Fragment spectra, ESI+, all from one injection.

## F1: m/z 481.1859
137.060:100 = C8H9O2+
265.087:12 = C17H13O3+
285.112:9 = C17H17O4+ (C10H12O4 lost)
297.113:16 = C18H17O4+ (C9H12O4 lost)
315.123:11 = C18H19O5+ (C9H10O3 lost)
Assignment: Ion formula probably C27H29O8+. Confidence 0.86. RT = 2.5 min

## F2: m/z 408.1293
69.034:11
78.034:7 = C5H4N+
81.034:17 = C5H5O+
85.029:6 = C4H5O2+
97.029:6 = C5H5O2+
99.044:5
106.029:82 = C6H4NO+
109.028:23 = C6H5O2+
124.039:100 = C6H6NO2+
127.040:11 = C6H7O3+
133.102:5
138.866:3
211.133:8
250.071:40 = C12H12NO5+ (C7H10O4 lost)
268.082:26 = C12H14NO6+ (C7H8O3 lost)
408.130:6 = C19H22NO9+ precursor
Assignment: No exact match. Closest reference: Poliothrysoside, O=C(OCC1OC(Oc2ccc(O)cc2CO)C(O)C(O)C1O)c1ccccc1 ([M+H]+ 407.1337), shifted by +0.9952 (+N -CH). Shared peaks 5, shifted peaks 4. Formula C19H21NO9, [M+H]+. The formula is firmer than the structure. RT = 2.4 min

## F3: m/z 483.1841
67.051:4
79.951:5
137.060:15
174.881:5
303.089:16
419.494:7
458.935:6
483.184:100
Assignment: No confident match or formula. RT = 2.5 min

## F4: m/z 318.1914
67.055:9 = C5H7+
73.029:8 = C3H5O2+
74.097:13
86.097:11
95.050:7 = C6H7O+
95.085:6 = C7H11+
97.065:7 = C6H9O+
99.044:41 = C5H7O2+
101.060:11 = C5H9O2+
109.065:7 = C7H9O+
109.101:14 = C8H13+
121.100:9 = C9H13+ (C6H15NO6 lost)
123.080:9 = C8H11O+ (C7H17NO5 lost)
137.060:9 = C8H9O2+ (C7H19NO4 lost)
137.096:9 = C9H13O+ (C6H15NO5 lost)
139.076:8 = C8H11O2+ (C7H17NO4 lost)
141.091:10 = C8H13O2+ (C7H15NO4 lost)
143.071:6 = C7H11O3+ (C8H17NO3 lost)
151.076:8 = C9H11O2+ (C6H17NO4 lost)
155.106:12 = C9H15O2+ (C6H13NO4 lost)
165.092:11 = C10H13O2+ (C5H15NO4 lost)
167.070:13 = C9H11O3+ (C6H17NO3 lost)
180.100:7
183.102:36 = C10H15O3+ (C5H13NO3 lost)
185.081:13 = C9H13O4+ (C6H15NO2 lost)
188.071:7
191.069:6
199.133:100 = C11H19O3+ (C4H9NO3 lost)
219.138:8 = C14H19O2+ (CH9NO4 lost)
223.133:7 = C13H19O3+ (C2H9NO3 lost)
225.113:18 = C12H17O4+ (C3H11NO2 lost)
237.150:15
247.133:20 = C15H19O3+ (H9NO3 lost)
265.144:51 = C15H21O4+ (2 H2O + NH3 lost)
283.123:10
283.153:67
Assignment: Ion C15H28NO6+, likely [M+NH4]+ of C15H24O6; structure open. Confidence 0.98. RT = 2.6 min

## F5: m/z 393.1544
55.018:8 = C3H3O+
73.029:47 = C3H5O2+
125.060:100 = C7H9O2+
137.060:10 = C8H9O2+
149.060:9 = C9H9O2+
151.039:92 = C8H7O3+
151.076:7 = C9H11O2+
167.071:11 = C9H11O3+
179.071:55 = C10H11O3+
193.087:7 = C11H13O3+
197.081:94 = C10H13O4+ (C10H12O4 lost)
213.149:7 = C12H21O3+ (C8H4O5 lost)
214.151:7
317.858:6
Assignment: The ion is C20H25O8+. Confidence 1.00. RT = 2.5 min

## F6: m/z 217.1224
55.018:6 = C3H3O+ (C11H14O lost)
55.055:72 = C4H7+ (C10H10O2 lost)
57.034:27 = C3H5O+ (C11H12O lost)
67.055:19 = C5H7+ (C9H10O2 lost)
69.034:14 = C4H5O+ (C10H12O lost)
69.070:15 = C5H9+ (C9H8O2 lost)
79.055:44 = C6H7+ (C8H10O2 lost)
81.070:26 = C6H9+ (C8H8O2 lost)
83.049:7 = C5H7O+ (C9H10O lost)
83.086:35 = C6H11+ (C8H6O2 lost)
87.044:8 = C4H7O2+ (C10H10 lost)
93.070:4 = C7H9+ (C7H8O2 lost)
95.049:9 = C6H7O+ (C8H10O lost)
95.086:7 = C7H11+ (C7H6O2 lost)
97.101:100 = C7H13+ (C7H4O2 lost)
107.086:45 = C8H11+ (C6H6O2 lost)
119.086:20 = C9H11+ (C5H6O2 lost)
123.080:18 = C8H11O+ (C6H6O lost)
125.096:64 = C8H13O+ (C6H4O lost)
135.081:7 = C9H11O+ (C5H6O lost)
143.086:8 = C11H11+ (C3H6O2 lost)
143.107:8
145.101:4 = C11H13+ (C3H4O2 lost)
147.081:4 = C10H11O+ (C4H6O lost)
153.091:12 = C9H13O2+ (C5H4 lost)
156.094:11 = C12H12+•
157.065:5 = C11H9O+ (C3H8O lost)
157.101:6 = C12H13+ (C2H4O2 lost)
161.096:5 = C11H13O+ (C3H4O lost)
171.117:18 = C13H15+ (CH2O2 lost)
181.101:7 = C14H13+ (2 H2O lost)
184.088:4
187.076:4 = C12H11O2+ (C2H6 lost)
189.127:5 = C13H17O+ (CO lost)
199.112:50 = C14H15O+ (H2O lost)
217.123:15 = C14H17O2+ precursor
Assignment: The ion is C14H17O2+. Confidence 0.99. RT = 2.4 min

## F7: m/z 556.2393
50.014:4
65.925:6
90.859:6
93.071:6 = C7H9+
137.060:7 = C8H9O2+
157.065:7 = C11H9O+
167.070:29 = C9H11O3+
175.076:45 = C11H11O2+
176.072:6 = C10H10NO2+
181.050:30 = C9H9O4+
181.086:37 = C10H13O3+
187.067:6
258.200:7
304.299:7
311.128:9
329.138:14 = C19H21O5+
347.149:100 = C19H23O6+
452.866:7
504.918:7
509.145:6
519.556:6
Assignment: Ion C26H38NO12+, likely [M+NH4]+ of C26H34O12; structure open. Confidence 0.94. RT = 2.4 min

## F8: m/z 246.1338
50.927:5
50.938:7
60.045:7
62.944:8
71.049:8 = C4H7O+ (C7H13NO4 lost)
81.070:8 = C6H9+ (C5H11NO5 lost)
93.070:13 = C7H9+ (C4H11NO5 lost)
95.086:11 = C7H11+ (C4H9NO5 lost)
99.044:44 = C5H7O2+ (C6H13NO3 lost)
101.060:9 = C5H9O2+ (C6H11NO3 lost)
107.086:10 = C8H11+ (C3H9NO5 lost)
109.065:12 = C7H9O+ (C4H11NO4 lost)
109.101:12 = C8H13+ (C3H7NO5 lost)
111.081:10 = C7H11O+ (C4H9NO4 lost)
119.086:10 = C9H11+ (C2H9NO5 lost)
123.081:48 = C8H11O+ (C3H9NO4 lost)
133.101:16 = C10H13+ (CH7NO5 lost)
141.091:26 = C8H13O2+ (C3H7NO3 lost)
147.080:13 = C10H11O+ (CH9NO4 lost)
153.091:61 = C9H13O2+ (C2H7NO3 lost)
165.091:48 = C10H13O2+ (CH7NO3 lost)
169.086:100 = C9H13O3+ (C2H7NO2 lost)
175.112:9
181.123:18
183.102:75 = C10H15O3+ (CH5NO2 lost)
193.086:17 = C11H13O3+ (2 H2O + NH3 lost)
193.123:36
211.097:31 = C11H15O4+ (H2O + NH3 lost)
211.133:58
229.108:49 = C11H17O5+ (NH3 lost)
246.135:83 = C11H20NO5+ precursor
Assignment: Ion formula probably C11H20NO5+. Confidence 0.81. RT = 2.3 min

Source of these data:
Source: Homo sapiens
Mass spectrometer: Q Exactive
Material: skin swab
Dataset: Pharm vs Control Skin study
Keywords: Skin, Metabolomics, Drugs
